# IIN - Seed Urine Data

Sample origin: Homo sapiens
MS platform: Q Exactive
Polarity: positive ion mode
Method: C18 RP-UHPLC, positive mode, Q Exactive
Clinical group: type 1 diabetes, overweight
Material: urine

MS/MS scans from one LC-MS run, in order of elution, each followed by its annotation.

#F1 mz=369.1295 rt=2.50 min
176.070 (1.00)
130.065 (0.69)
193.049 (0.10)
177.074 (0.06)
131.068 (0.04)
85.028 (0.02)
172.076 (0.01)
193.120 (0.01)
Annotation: Ion C16H21N2O8+, likely [M+NH4]+ of C16H17NO8; structure open. Estimated probability 0.99.
Candidates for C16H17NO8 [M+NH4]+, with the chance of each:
  O=C(O)Cc1cn(C2OC(C(=O)O)C(O)C(O)C2O)c2ccccc12 (in silico) (13%)
  Indolylacetylglucuronide, O=C(Cc1c[nH]c2ccccc12)OC1OC(C(=O)O)C(O)C(O)C1O (5%)
  none of these (82%)
Assigned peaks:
  m/z 130.065 C9H8N+
  m/z 176.070 C10H10NO2+
  m/z 193.049 C10H9O4+

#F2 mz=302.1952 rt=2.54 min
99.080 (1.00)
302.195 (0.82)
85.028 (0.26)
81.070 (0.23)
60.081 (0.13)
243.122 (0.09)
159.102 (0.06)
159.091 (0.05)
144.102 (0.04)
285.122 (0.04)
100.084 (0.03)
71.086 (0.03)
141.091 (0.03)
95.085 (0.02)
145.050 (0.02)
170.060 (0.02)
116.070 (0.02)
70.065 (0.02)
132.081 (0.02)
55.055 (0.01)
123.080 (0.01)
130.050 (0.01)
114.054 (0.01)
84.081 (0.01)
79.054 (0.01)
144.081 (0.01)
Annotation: Ion C15H28NO5+, likely [M+H]+ of C15H27NO5; structure open. Estimated probability 0.93.
Candidates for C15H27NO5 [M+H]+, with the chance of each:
  CC1CCCC(CC(=O)OC(CC(=O)[O-])C[N+](C)(C)C)O1 (in silico) (12%)
  CCC1CCC(CC(=O)OC(CC(=O)[O-])C[N+](C)(C)C)O1 (in silico) (3%)
  none of these (85%)
Assigned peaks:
  m/z 60.081 C3H10N+
  m/z 81.070 C6H9+
  m/z 85.028 C4H5O2+
  m/z 99.080 C6H11O+
  m/z 159.102 C8H15O3+
  m/z 243.122 C12H19O5+ (loss of C3H9N)
  m/z 302.195 C15H28NO5+ (precursor)

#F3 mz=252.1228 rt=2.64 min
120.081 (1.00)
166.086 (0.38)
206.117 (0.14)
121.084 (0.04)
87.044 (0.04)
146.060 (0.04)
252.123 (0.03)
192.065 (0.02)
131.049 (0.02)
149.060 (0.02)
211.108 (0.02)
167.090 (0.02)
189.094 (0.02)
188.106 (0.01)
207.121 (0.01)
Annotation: Ion C13H18NO4+, likely [M+H]+ of C13H17NO4; structure open. Class: Carboxylic acids and derivatives. Estimated probability 0.99.
Assigned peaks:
  m/z 87.044 C4H7O2+
  m/z 120.081 C8H10N+
  m/z 166.086 C9H12NO2+ (loss of C4H6O2)
  m/z 206.117 C12H16NO2+ (loss of CH2O2)
  m/z 252.123 C13H18NO4+ (precursor)

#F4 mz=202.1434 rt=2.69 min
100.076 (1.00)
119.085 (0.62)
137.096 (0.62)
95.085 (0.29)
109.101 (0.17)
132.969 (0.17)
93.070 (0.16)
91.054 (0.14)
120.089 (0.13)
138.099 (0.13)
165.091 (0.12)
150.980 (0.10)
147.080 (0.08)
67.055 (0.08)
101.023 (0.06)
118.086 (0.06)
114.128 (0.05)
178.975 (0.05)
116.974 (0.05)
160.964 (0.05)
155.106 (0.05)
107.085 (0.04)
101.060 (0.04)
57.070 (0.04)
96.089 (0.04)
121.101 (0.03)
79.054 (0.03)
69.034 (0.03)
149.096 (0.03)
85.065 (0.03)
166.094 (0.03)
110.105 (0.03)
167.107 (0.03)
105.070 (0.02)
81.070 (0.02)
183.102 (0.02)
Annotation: Ion C10H20NO3+, likely [M+H]+ of C10H19NO3; structure open. Estimated probability 0.94.
Assigned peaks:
  m/z 57.070 C4H9+
  m/z 67.055 C5H7+
  m/z 91.054 C7H7+
  m/z 93.070 C7H9+
  m/z 95.085 C7H11+
  m/z 100.076 C5H10NO+
  m/z 101.023 C4H5O3+
  m/z 101.060 C5H9O2+
  m/z 107.085 C8H11+ (loss of C2H9NO3)
  m/z 109.101 C8H13+ (loss of C2H7NO3)
  m/z 114.128 C7H16N+ (loss of C3H4O3)
  m/z 118.086 C5H12NO2+ (loss of C5H8O)
  m/z 119.085 C9H11+ (loss of CH9NO3)
  m/z 137.096 C9H13O+ (loss of CH7NO2)
  m/z 155.106 C9H15O2+ (loss of CH5NO)

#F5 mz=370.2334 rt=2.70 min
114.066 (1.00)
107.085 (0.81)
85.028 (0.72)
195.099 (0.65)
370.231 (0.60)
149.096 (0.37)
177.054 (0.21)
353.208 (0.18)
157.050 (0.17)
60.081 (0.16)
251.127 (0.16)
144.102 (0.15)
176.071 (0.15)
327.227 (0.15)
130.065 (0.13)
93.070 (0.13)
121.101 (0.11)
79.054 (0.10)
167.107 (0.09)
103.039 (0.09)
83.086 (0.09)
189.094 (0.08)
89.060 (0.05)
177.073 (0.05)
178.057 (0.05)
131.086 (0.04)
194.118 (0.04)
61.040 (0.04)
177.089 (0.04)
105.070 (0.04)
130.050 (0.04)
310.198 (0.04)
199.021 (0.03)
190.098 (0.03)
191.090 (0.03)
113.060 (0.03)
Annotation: No confident match or formula.

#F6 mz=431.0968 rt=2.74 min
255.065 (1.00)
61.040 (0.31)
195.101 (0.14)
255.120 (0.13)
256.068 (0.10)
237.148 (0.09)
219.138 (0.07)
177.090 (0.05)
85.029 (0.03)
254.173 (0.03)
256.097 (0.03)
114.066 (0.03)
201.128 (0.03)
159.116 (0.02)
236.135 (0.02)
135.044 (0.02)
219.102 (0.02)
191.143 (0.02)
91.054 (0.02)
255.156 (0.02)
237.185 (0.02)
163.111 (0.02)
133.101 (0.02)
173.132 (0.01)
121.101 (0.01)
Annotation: Ion C21H19O10+, likely [M+H]+ of C21H18O10; structure open. Estimated probability 0.95.
Assigned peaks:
  m/z 177.090 C11H13O2+
  m/z 255.065 C15H11O4+

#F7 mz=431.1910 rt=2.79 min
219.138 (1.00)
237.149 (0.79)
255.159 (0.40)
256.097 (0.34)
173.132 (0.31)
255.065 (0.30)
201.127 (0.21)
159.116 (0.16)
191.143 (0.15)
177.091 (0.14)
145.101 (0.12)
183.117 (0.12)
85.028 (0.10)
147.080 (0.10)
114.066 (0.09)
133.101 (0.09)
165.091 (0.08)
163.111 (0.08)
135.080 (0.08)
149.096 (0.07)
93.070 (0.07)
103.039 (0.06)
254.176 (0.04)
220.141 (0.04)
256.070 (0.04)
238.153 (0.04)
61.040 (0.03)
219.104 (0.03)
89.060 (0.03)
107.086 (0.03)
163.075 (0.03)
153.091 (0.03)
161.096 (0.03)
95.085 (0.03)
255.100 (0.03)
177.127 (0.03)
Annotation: Ion C20H31O10+, likely [M+H]+ of C20H30O10; structure open. Estimated probability 0.95.
Assigned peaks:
  m/z 85.028 C4H5O2+
  m/z 93.070 C7H9+
  m/z 103.039 C4H7O3+
  m/z 133.101 C10H13+
  m/z 135.080 C9H11O+
  m/z 145.101 C11H13+
  m/z 147.080 C10H11O+
  m/z 149.096 C10H13O+
  m/z 159.116 C12H15+
  m/z 163.111 C11H15O+
  m/z 165.091 C10H13O2+
  m/z 173.132 C13H17+
  m/z 177.091 C11H13O2+
  m/z 183.117 C14H15+
  m/z 191.143 C13H19O+
  m/z 201.127 C14H17O+
  m/z 219.138 C14H19O2+
  m/z 237.149 C14H21O3+
  m/z 255.159 C14H23O4+

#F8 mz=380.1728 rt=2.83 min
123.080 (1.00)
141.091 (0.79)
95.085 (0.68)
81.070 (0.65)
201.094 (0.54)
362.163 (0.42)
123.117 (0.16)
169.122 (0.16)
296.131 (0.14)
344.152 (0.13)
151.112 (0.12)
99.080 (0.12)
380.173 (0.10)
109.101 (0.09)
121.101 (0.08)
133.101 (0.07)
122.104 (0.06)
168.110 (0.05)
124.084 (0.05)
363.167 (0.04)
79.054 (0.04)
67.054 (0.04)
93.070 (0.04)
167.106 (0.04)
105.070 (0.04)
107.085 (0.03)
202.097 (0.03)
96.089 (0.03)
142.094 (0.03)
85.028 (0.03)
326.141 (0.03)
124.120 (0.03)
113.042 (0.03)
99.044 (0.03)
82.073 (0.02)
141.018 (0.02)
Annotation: Best formula C16H29NO7S as [M+H]+; not identified further.
Assigned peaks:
  m/z 81.070 C6H9+
  m/z 95.085 C7H11+
  m/z 99.080 C6H11O+
  m/z 109.101 C8H13+
  m/z 121.101 C9H13+
  m/z 123.080 C8H11O+
  m/z 123.117 C9H15+
  m/z 133.101 C10H13+
  m/z 141.091 C8H13O2+
  m/z 151.112 C10H15O+
  m/z 169.122 C10H17O2+
  m/z 201.094 C10H17O2S+
  m/z 296.131 C15H22NO3S+ (loss of CH8O4)
  m/z 344.152 C16H26NO5S+ (loss of 2 H2O)
  m/z 362.163 C16H28NO6S+ (loss of H2O)
  m/z 380.173 C16H30NO7S+ (precursor)

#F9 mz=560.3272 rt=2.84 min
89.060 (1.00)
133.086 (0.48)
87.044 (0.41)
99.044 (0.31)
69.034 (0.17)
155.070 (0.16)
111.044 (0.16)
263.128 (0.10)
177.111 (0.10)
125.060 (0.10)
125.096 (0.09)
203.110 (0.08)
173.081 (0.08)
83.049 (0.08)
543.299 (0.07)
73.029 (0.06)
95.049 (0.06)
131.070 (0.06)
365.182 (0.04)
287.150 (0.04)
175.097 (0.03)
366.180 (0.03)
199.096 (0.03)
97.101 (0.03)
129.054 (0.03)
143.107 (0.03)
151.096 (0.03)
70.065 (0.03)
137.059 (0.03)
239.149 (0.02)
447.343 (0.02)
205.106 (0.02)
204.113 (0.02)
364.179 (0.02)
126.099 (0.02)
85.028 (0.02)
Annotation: Ion C24H50NO13+, likely [M+NH4]+ of C24H46O13; structure open. Estimated probability 0.97.
Assigned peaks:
  m/z 69.034 C4H5O+
  m/z 73.029 C3H5O2+
  m/z 83.049 C5H7O+
  m/z 87.044 C4H7O2+
  m/z 89.060 C4H9O2+
  m/z 95.049 C6H7O+
  m/z 99.044 C5H7O2+
  m/z 111.044 C6H7O2+
  m/z 125.060 C7H9O2+
  m/z 125.096 C8H13O+
  m/z 131.070 C6H11O3+
  m/z 133.086 C6H13O3+
  m/z 155.070 C8H11O3+
  m/z 173.081 C8H13O4+
  m/z 177.111 C8H17O4+
  m/z 263.128 C15H19O4+
  m/z 287.150 C14H23O6+
  m/z 543.299 C24H47O13+ (loss of NH3)

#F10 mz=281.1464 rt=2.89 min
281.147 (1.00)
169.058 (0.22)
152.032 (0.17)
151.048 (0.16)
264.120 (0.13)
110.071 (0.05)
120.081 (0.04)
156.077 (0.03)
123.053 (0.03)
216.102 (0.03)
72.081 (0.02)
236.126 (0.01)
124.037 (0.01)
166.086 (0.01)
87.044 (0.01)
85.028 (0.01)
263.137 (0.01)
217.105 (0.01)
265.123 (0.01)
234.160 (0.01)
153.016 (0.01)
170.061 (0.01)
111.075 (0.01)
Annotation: Ion formula C12H22N2NaO4+; adduct and structure open. Class: Carboxylic acids and derivatives. Estimated probability 0.99.
Assigned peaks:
  m/z 72.081 C4H10N+
  m/z 85.028 C4H5O2+
  m/z 87.044 C4H7O2+
  m/z 120.081 C8H10N+
  m/z 123.053 C4H8N2NaO+
  m/z 124.037 C4H7NNaO2+
  m/z 151.048 C5H8N2NaO2+
  m/z 152.032 C5H7NNaO3+
  m/z 166.086 C9H12NO2+
  m/z 169.058 C5H10N2NaO3+
  m/z 236.126 C11H19NNaO3+ (loss of CH3NO)
  m/z 263.137 C12H20N2NaO3+ (loss of H2O)
  m/z 264.120 C12H19NNaO4+ (loss of NH3)
  m/z 281.147 C12H22N2NaO4+ (precursor)

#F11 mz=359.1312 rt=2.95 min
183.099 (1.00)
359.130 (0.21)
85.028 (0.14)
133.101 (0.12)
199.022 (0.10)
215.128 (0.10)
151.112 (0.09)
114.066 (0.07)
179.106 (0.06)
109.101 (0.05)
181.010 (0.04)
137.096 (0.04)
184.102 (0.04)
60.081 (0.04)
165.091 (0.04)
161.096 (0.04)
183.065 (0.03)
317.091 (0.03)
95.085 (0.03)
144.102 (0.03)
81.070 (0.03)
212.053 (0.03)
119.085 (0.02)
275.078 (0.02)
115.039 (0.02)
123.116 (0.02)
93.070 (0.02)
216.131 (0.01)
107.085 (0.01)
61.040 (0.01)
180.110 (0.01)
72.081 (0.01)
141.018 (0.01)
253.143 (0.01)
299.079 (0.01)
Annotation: Ion C14H24NaO9+, likely [M+Na]+ of C14H24O9; structure open. Estimated probability 0.94.
Assigned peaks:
  m/z 85.028 C4H5O2+
  m/z 109.101 C8H13+
  m/z 133.101 C10H13+
  m/z 137.096 C9H13O+
  m/z 151.112 C10H15O+
  m/z 179.106 C11H15O2+
  m/z 181.010 C6H6NaO5+
  m/z 183.099 C8H16NaO3+
  m/z 199.022 C6H8NaO6+
  m/z 215.128 C11H19O4+
  m/z 359.130 C14H24NaO9+ (precursor)

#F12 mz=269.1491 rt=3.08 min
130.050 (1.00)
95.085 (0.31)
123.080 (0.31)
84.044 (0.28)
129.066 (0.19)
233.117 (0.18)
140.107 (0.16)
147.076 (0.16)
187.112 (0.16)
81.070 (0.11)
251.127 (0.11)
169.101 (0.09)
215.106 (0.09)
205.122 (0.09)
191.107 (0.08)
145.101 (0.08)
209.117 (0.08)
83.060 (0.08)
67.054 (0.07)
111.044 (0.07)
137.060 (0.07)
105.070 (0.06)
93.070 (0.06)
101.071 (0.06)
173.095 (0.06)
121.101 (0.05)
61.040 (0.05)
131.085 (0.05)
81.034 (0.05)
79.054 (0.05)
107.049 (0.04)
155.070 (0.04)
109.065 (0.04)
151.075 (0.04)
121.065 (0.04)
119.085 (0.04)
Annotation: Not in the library, but it fragments like FA 10:2 amide of glutamine offset by -28.0313 = -C2H4. 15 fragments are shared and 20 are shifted. That gives C13H20N2O4 ([M+H]+). Probably C2H4 fewer (chain two carbons shorter); the site is not known. The scaffold is a hypothesis.
Assigned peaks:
  m/z 67.054 C5H7+
  m/z 79.054 C6H7+
  m/z 81.034 C5H5O+
  m/z 81.070 C6H9+
  m/z 83.060 C4H7N2+
  m/z 84.044 C4H6NO+
  m/z 93.070 C7H9+
  m/z 95.085 C7H11+
  m/z 101.071 C4H9N2O+
  m/z 105.070 C8H9+
  m/z 107.049 C7H7O+
  m/z 109.065 C7H9O+
  m/z 119.085 C9H11+
  m/z 121.065 C8H9O+
  m/z 121.101 C9H13+
  m/z 123.080 C8H11O+
  m/z 129.066 C5H9N2O2+
  m/z 130.050 C5H8NO3+
  m/z 131.085 C10H11+
  m/z 140.107 C8H14NO+
  m/z 145.101 C11H13+
  m/z 147.076 C5H11N2O3+
  m/z 173.095 C12H13O+ (loss of CH8N2O3)
  m/z 191.107 C12H15O2+ (loss of CH6N2O2)
